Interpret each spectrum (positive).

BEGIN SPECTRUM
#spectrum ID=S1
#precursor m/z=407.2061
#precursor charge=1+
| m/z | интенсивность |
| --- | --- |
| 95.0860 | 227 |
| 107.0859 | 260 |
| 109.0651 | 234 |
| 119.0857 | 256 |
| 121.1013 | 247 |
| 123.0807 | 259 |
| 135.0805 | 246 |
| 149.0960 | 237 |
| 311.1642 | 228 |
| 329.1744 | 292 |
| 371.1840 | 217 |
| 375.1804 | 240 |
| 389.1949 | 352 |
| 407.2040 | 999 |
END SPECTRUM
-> Unassigned. Retention time: 465 s.

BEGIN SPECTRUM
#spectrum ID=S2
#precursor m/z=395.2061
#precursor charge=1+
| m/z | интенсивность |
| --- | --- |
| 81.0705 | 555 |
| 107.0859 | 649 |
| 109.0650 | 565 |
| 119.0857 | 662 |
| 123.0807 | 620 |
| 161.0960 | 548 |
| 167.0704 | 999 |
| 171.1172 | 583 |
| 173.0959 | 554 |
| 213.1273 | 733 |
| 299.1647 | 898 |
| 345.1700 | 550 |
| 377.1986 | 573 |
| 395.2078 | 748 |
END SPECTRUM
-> C21H31O7+; most likely C21H30O7 as [M+H]+. No structure assigned. Confidence 0.71. Retention time: 466 s.
Peaks:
  m/z 81.0705 C6H9+
  m/z 107.0859 C8H11+
  m/z 109.0650 C7H9O+
  m/z 119.0857 C9H11+
  m/z 167.0704 C9H11O3+
  m/z 171.1172 C13H15+
  m/z 213.1273 C15H17O+ loss of C6H14O6
  m/z 299.1647 C19H23O3+ loss of C2H8O4
  m/z 345.1700 C20H25O5+ loss of CH6O2
  m/z 395.2078 precursor

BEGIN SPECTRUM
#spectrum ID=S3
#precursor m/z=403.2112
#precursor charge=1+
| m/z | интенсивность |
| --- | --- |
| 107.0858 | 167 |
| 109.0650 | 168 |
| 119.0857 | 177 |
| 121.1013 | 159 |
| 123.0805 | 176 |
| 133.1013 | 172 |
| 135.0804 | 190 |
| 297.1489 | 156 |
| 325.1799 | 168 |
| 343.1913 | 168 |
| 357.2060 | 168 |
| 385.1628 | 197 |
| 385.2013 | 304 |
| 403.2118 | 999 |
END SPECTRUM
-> Composition C23H31O6+; not identified further. Confidence 1.00. Retention time: 464 s.
Peaks:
  m/z 107.0858 C8H11+
  m/z 109.0650 C7H9O+
  m/z 119.0857 C9H11+
  m/z 297.1489 C19H21O3+ loss of C4H10O3
  m/z 325.1799 C21H25O3+ loss of C2H6O3
  m/z 343.1913 C21H27O4+ loss of C2H4O2
  m/z 357.2060 C22H29O4+ loss of CH2O2
  m/z 385.2013 C23H29O5+ loss of H2O
  m/z 403.2118 precursor

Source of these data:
Source given for the study: environmental samples
Acquired on: Q Exactive
Preparation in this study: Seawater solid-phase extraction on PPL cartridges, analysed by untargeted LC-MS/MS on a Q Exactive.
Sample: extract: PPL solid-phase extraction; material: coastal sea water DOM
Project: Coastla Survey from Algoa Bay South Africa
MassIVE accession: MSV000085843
